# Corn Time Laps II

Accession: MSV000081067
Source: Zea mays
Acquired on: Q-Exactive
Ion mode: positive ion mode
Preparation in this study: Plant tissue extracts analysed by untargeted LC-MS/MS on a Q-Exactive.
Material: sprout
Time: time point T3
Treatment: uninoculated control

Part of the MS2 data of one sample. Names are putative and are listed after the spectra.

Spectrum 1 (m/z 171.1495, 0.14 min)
[83.086, 115] "C6H11+ loss of C3H8N2O",[89.071, 738] "C3H9N2O+ loss of C6H10",[107.086, 18],[171.149, 999] "C9H19N2O+ precursor"
Spectrum 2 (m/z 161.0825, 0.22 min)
[79.029, 103] "C4H3N2+ loss of C4H6N2",[80.050, 38] "C5H6N+ loss of C3H3N3",[81.045, 33],[92.049, 99] "C6H6N+ loss of C2H3N3",[93.045, 596] "C5H5N2+ loss of C3H4N2",[94.053, 37],[95.060, 198] "C5H7N2+ loss of C3H2N2",[96.044, 254],[105.045, 44] "C6H5N2+ loss of C2H4N2",[107.060, 70] "C6H7N2+ loss of C2H2N2",[108.056, 64] "C5H6N3+ loss of C3H3N",[111.055, 110],[119.060, 215] "C7H7N2+ loss of CH2N2",[120.056, 899] "C6H6N3+ loss of C2H3N",[121.063, 308] "C6H7N3+•",[134.071, 171] "C7H8N3+ loss of HCN",[136.051, 32],[161.082, 999] "C8H9N4+ precursor"
Spectrum 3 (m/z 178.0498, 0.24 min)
[88.022, 78],[95.049, 73] "C6H7O+ loss of C3HNO2",[122.060, 119] "C7H8NO+ loss of C2O2",[135.031, 107] "C7H5NO2+•",[150.055, 999] "C8H8NO2+ loss of CO",[178.050, 326] "C9H8NO3+ precursor"
Spectrum 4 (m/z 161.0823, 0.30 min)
[78.034, 18],[79.029, 86] "C4H3N2+ loss of C4H6N2",[80.050, 19],[92.049, 90] "C6H6N+ loss of C2H3N3",[93.045, 617] "C5H5N2+ loss of C3H4N2",[94.040, 41] "C4H4N3+ loss of C4H5N",[95.060, 176] "C5H7N2+ loss of C3H2N2",[96.044, 248],[105.045, 34] "C6H5N2+ loss of C2H4N2",[107.061, 61] "C6H7N2+ loss of C2H2N2",[108.056, 63] "C5H6N3+ loss of C3H3N",[110.060, 40],[111.055, 99],[119.060, 222] "C7H7N2+ loss of CH2N2",[120.056, 838] "C6H6N3+ loss of C2H3N",[121.064, 251] "C6H7N3+•",[134.071, 175] "C7H8N3+ loss of HCN",[136.051, 18],[144.056, 19],[161.082, 999] "C8H9N4+ precursor"
Spectrum 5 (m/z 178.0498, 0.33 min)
[88.022, 74],[95.049, 94] "C6H7O+ loss of C3HNO2",[122.060, 101] "C7H8NO+ loss of C2O2",[135.031, 92],[150.055, 999] "C8H8NO2+ loss of CO",[178.050, 374] "C9H8NO3+ precursor"
Spectrum 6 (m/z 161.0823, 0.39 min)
[79.029, 104] "C4H3N2+ loss of C4H6N2",[80.050, 24],[92.049, 87] "C6H6N+ loss of C2H3N3",[93.045, 542] "C5H5N2+ loss of C3H4N2",[94.040, 31],[94.052, 33],[95.060, 180] "C5H7N2+ loss of C3H2N2",[96.044, 211],[105.045, 32],[107.060, 44] "C6H7N2+ loss of C2H2N2",[108.056, 41] "C5H6N3+ loss of C3H3N",[110.060, 28],[111.055, 91],[119.060, 175] "C7H7N2+ loss of CH2N2",[120.056, 858] "C6H6N3+ loss of C2H3N",[121.063, 236] "C6H7N3+•",[134.071, 185] "C7H8N3+ loss of HCN",[136.050, 46],[144.055, 27],[161.082, 999] "C8H9N4+ precursor"
Spectrum 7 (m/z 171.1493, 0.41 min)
[83.086, 142] "C6H11+ loss of C3H8N2O",[89.071, 783] "C3H9N2O+ loss of C6H10",[93.070, 28],[97.065, 19],[125.060, 17],[171.149, 999] "C9H19N2O+ precursor"
Spectrum 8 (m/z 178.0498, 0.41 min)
[88.022, 65],[95.049, 84] "C6H7O+ loss of C3HNO2",[122.060, 110] "C7H8NO+ loss of C2O2",[135.031, 75],[150.055, 999] "C8H8NO2+ loss of CO",[178.050, 314] "C9H8NO3+ precursor"
Spectrum 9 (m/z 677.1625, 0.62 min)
[76.022, 122] "C2H6NS+",[95.013, 60] "C5H3O2+",[110.060, 86] "C6H8NO+",[138.055, 412] "C7H8NO2+",[139.039, 122] "C7H7O3+",[162.022, 278] "C5H8NO3S+",[166.050, 375] "C8H8NO3+",[170.027, 196] "C7H8NO2S+",[177.033, 64],[179.048, 304],[187.054, 93],[196.043, 999] "C9H10NO2S+",[198.022, 98] "C8H8NO3S+",[231.043, 89],[233.059, 328],[299.069, 172],[316.095, 69] "C13H19NO6P+",[370.076, 65],[428.063, 121] "C10H23NO13PS+",[548.120, 247] "C18H31NO14PS+ loss of C5H7NO3",[602.130, 183] "C21H33NO15PS+ loss of C2H5NO2",[677.164, 99] "C23H38N2O17PS+ precursor"
Spectrum 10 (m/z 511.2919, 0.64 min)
[84.081, 65] "C5H10N+",[98.096, 124] "C6H12N+",[100.076, 103] "C5H10NO+",[112.112, 62] "C7H14N+",[119.049, 43] "C8H7O+",[120.057, 29],[129.139, 30],[155.118, 180] "C8H15N2O+",[169.134, 39],[214.192, 84] "C11H24N3O+",[229.203, 59] "C11H25N4O+",[251.070, 198] "C16H11O3+",[265.086, 222] "C17H13O3+",[322.144, 79] "C20H20NO3+ loss of C8H19N3O2",[348.122, 36],[419.197, 36],[450.239, 38],[464.254, 36],[475.272, 49] "C28H35N4O3+ loss of 2 H2O",[476.252, 75] "C28H34N3O4+ loss of H2O + NH3",[493.281, 999] "C28H37N4O4+ loss of H2O",[511.292, 395] "C28H39N4O5+ precursor"
Spectrum 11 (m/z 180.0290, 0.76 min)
[81.034, 148] "C5H5O+ loss of C3HNO3",[82.029, 14],[96.044, 583] "C5H6NO+ loss of C3O3",[106.029, 17],[108.044, 38] "C6H6NO+ loss of C2O3",[109.029, 37] "C6H5O2+ loss of C2HNO2",[124.039, 79] "C6H6NO2+ loss of C2O2",[127.039, 18],[135.032, 97] "C7H5NO2+•",[151.026, 12],[152.034, 388] "C7H6NO3+ loss of CO",[165.043, 26],[180.029, 999] "C8H6NO4+ precursor"
Spectrum 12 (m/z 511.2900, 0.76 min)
[84.081, 102] "C5H10N+",[98.096, 150] "C6H12N+",[100.076, 138] "C5H10NO+",[112.112, 99] "C7H14N+",[119.049, 35],[120.057, 41],[129.138, 36],[155.118, 212] "C8H15N2O+",[169.134, 38],[214.191, 99] "C11H24N3O+",[229.203, 34],[251.070, 163] "C16H11O3+",[265.087, 282] "C17H13O3+",[322.143, 48] "C20H20NO3+ loss of C8H19N3O2",[348.122, 39],[419.195, 35],[450.243, 37],[464.255, 31],[475.268, 39],[476.257, 50] "C28H34N3O4+ loss of H2O + NH3",[493.281, 999] "C28H37N4O4+ loss of H2O",[511.291, 524] "C28H39N4O5+ precursor"
Spectrum 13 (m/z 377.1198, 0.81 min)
[85.029, 31],[96.044, 37],[124.039, 21],[152.034, 483] "C7H6NO3+",[180.029, 999] "C8H6NO4+ loss of C6H15NO6",[198.040, 310] "C8H8NO5+ loss of C6H13NO5"
Spectrum 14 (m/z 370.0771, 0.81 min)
[95.013, 107] "C5H3O2+",[95.037, 22],[110.060, 269] "C6H8NO+",[125.023, 28],[138.055, 999] "C7H8NO2+",[141.018, 56] "C6H5O4+",[159.029, 24],[166.050, 770] "C8H8NO3+",[178.050, 84] "C9H8NO3+ loss of C6H8O7",[234.040, 30],[352.067, 66] "C15H14NO9+ loss of H2O"
Spectrum 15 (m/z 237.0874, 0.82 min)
[78.009, 8],[84.960, 30],[110.060, 12] "C6H8NO+ loss of C5H5NO3",[112.039, 17] "C5H6NO2+ loss of C6H7NO2",[125.936, 7],[126.055, 13] "C6H8NO2+ loss of C5H5NO2",[127.050, 9] "C5H7N2O2+ loss of C6H6O2",[136.040, 59] "C7H6NO2+ loss of C4H7NO2",[138.055, 18] "C7H8NO2+ loss of C4H5NO2",[139.050, 137] "C6H7N2O2+ loss of C5H6O2",[164.017, 13],[165.020, 51],[166.050, 50] "C8H8NO3+ loss of C3H5NO",[177.066, 15] "C9H9N2O2+ loss of C2H4O2",[180.066, 33] "C9H10NO3+ loss of C2H3NO",[192.102, 12],[203.940, 10],[205.063, 11],[209.092, 150] "C10H13N2O3+ loss of CO",[213.923, 33],[220.133, 16],[237.087, 999] "C11H13N2O4+ precursor"
Spectrum 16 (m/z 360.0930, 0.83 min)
[81.034, 32],[85.029, 42] "C4H5O2+",[96.044, 67] "C5H6NO+",[108.044, 24],[109.028, 24],[124.039, 35],[127.039, 30],[145.050, 21],[152.034, 505] "C7H6NO3+",[180.029, 999] "C8H6NO4+ loss of C6H12O6",[198.040, 124] "C8H8NO5+ loss of C6H10O5"
Spectrum 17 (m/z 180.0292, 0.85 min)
[81.034, 179] "C5H5O+ loss of C3HNO3",[82.029, 12],[96.044, 595] "C5H6NO+ loss of C3O3",[106.029, 17],[108.044, 42] "C6H6NO+ loss of C2O3",[109.028, 36] "C6H5O2+ loss of C2HNO2",[124.039, 75] "C6H6NO2+ loss of C2O2",[135.031, 81] "C7H5NO2+•",[151.026, 15],[152.034, 387] "C7H6NO3+ loss of CO",[153.042, 13],[180.029, 999] "C8H6NO4+ precursor"
Spectrum 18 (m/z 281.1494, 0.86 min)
[88.039, 7],[107.049, 9] "C7H7O+ loss of C7H14N2O3",[110.060, 6],[116.034, 6],[133.065, 18] "C9H9O+ loss of C5H12N2O3",[134.060, 79] "C8H8NO+ loss of C6H13NO3",[138.055, 29] "C7H8NO2+ loss of C7H13NO2",[147.044, 29] "C9H7O2+ loss of C5H14N2O2",[148.076, 20] "C9H10NO+ loss of C5H11NO3",[161.059, 15] "C10H9O2+ loss of C4H12N2O2",[164.071, 87] "C9H10NO2+ loss of C5H11NO2",[166.050, 33] "C8H8NO3+ loss of C6H13NO",[176.071, 75] "C10H10NO2+ loss of C4H11NO2",[183.040, 6],[193.097, 142] "C10H13N2O2+ loss of C4H8O2",[194.081, 51] "C10H12NO3+ loss of C4H9NO",[204.066, 56] "C11H10NO3+ loss of C3H11NO",[220.085, 24] "C11H12N2O3+•",[221.092, 28] "C11H13N2O3+ loss of C3H8O",[235.144, 215] "C13H19N2O2+ loss of CH2O2",[249.087, 22],[281.149, 999] "C14H21N2O4+ precursor"
Spectrum 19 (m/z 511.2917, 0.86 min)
[84.081, 103] "C5H10N+",[98.096, 135] "C6H12N+",[100.075, 76] "C5H10NO+",[112.112, 46] "C7H14N+",[119.049, 32],[120.057, 28],[129.139, 21],[155.118, 188] "C8H15N2O+",[169.133, 32],[214.192, 93] "C11H24N3O+",[229.203, 79] "C11H25N4O+",[238.156, 35],[240.171, 21],[251.070, 169] "C16H11O3+",[265.086, 260] "C17H13O3+",[322.143, 89] "C20H20NO3+ loss of C8H19N3O2",[343.395, 20],[348.123, 31],[476.253, 40] "C28H34N3O4+ loss of H2O + NH3",[493.281, 999] "C28H37N4O4+ loss of H2O",[511.292, 479] "C28H39N4O5+ precursor"
Spectrum 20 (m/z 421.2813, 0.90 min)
[84.081, 50] "C5H10N+",[91.054, 13],[112.076, 12],[112.112, 327] "C7H14N+",[119.049, 41] "C8H7O+",[129.102, 12],[129.139, 406] "C7H17N2+",[130.086, 296] "C6H12NO2+",[147.044, 457] "C9H7O2+",[183.149, 16],[201.160, 300] "C10H21N2O2+",[204.102, 100] "C12H14NO2+",[218.118, 35] "C13H16NO2+",[275.177, 65] "C16H23N2O2+ loss of C6H14N2O2",[275.243, 119] "C13H31N4O2+ loss of C9H6O2",[347.196, 67] "C19H27N2O4+ loss of C3H10N2",[404.256, 31] "C22H34N3O4+ loss of NH3",[421.281, 999] "C22H37N4O4+ precursor"
Spectrum 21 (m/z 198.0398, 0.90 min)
[81.034, 128] "C5H5O+ loss of C3H3NO4",[96.044, 294] "C5H6NO+ loss of C3H2O4",[108.044, 77] "C6H6NO+ loss of C2H2O4",[109.028, 64] "C6H5O2+ loss of C2H3NO3",[124.039, 99] "C6H6NO2+ loss of C2H2O3",[127.039, 22],[135.031, 32],[152.034, 603] "C7H6NO3+ loss of CH2O2",[180.029, 999] "C8H6NO4+ loss of H2O"
Spectrum 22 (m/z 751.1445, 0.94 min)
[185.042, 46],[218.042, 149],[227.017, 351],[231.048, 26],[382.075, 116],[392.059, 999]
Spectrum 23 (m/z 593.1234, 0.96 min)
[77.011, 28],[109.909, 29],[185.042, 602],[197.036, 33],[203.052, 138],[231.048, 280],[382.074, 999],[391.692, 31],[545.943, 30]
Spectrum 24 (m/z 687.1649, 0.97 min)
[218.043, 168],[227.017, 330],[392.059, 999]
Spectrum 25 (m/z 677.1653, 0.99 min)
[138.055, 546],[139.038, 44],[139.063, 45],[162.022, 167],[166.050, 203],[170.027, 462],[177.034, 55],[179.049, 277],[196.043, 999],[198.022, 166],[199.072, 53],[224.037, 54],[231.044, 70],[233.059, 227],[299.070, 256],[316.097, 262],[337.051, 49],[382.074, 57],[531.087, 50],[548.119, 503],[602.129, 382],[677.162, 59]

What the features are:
1 (171.1495): C9H19N2O+; most likely C9H18N2O as [M+H]+. No structure assigned.
2 (161.0825): Composition C8H9N4+; not identified further. Estimated probability 1.00.
3 (178.0498): C9H8NO3+; most likely C9H7NO3 as [M+H]+. No structure assigned. Estimated probability 0.81.
Structure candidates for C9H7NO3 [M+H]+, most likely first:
0.18 5-Methoxyisatin, COc1ccc2c(c1)C(=O)C(=O)N2
0.82 other
4 (161.0823): Composition C8H9N4+; not identified further.
5 (178.0498): Composition C9H8NO3+; not identified further.
6 (161.0823): Composition C8H9N4+; not identified further. Estimated probability 1.00.
7 (171.1493): C9H19N2O+; most likely C9H18N2O as [M+H]+. No structure assigned.
8 (178.0498): C9H8NO3+; most likely C9H7NO3 as [M+H]+. No structure assigned. Estimated probability 0.81.
Structure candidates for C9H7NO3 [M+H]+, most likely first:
0.18 5-Methoxyisatin, COc1ccc2c(c1)C(=O)C(=O)N2
0.82 other
9 (677.1625): Level 4: C23H38N2O17PS+.
10 (511.2919): C28H39N4O5+; most likely C28H38N4O5 as [M+H]+. No structure assigned. Estimated probability 0.97.
11 (180.0290): Composition C8H6NO4+; not identified further. Estimated probability 0.99.
Structure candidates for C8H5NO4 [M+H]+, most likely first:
0.28 7-hydroxy-4H-1,4-benzoxazine-2,3-dione, O=c1[nH]c2ccc(O)cc2oc1=O
0.72 other
12 (511.2900): C28H39N4O5+; most likely C28H38N4O5 as [M+H]+. No structure assigned.
13 (377.1198): C14H21N2O10+; most likely C14H17NO10 as [M+NH4]+. No structure assigned.
Structure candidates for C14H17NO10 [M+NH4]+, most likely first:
0.38 TRIBOA-glucoside, O=C1C(OC2OC(CO)C(O)C(O)C2O)Oc2cc(O)ccc2N1O
0.03 Triglochinin, N#CC(OC1OC(CO)C(O)C(O)C1O)=C(C=CC(=O)O)CC(=O)O
0.59 other
14 (370.0771): Composition C15H16NO10+; not identified further. Estimated probability 0.97.
15 (237.0874): Composition C11H13N2O4+; not identified further.
16 (360.0930): Composition C14H18NO10+; not identified further. Estimated probability 1.00.
17 (180.0292): Composition C8H6NO4+; not identified further. Estimated probability 0.99.
Structure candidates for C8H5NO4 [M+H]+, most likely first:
0.28 7-hydroxy-4H-1,4-benzoxazine-2,3-dione, O=c1[nH]c2ccc(O)cc2oc1=O
0.72 other
18 (281.1494): Tentative composition C14H21N2O4+. Estimated probability 0.65.
Structure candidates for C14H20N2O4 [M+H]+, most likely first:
0.18 CC(C)NCC(=O)NC(Cc1ccc(O)cc1)C(=O)O
0.82 other
19 (511.2917): C28H39N4O5+; most likely C28H38N4O5 as [M+H]+. No structure assigned.
20 (421.2813): C22H37N4O4+; most likely C22H36N4O4 as [M+H]+. No structure assigned.
21 (198.0398): Composition C8H8NO5+; not identified further. Estimated probability 1.00.
22 (751.1445): Not annotated.
23 (593.1234): Unassigned.
24 (687.1649): Not annotated.
25 (677.1653): Not annotated.
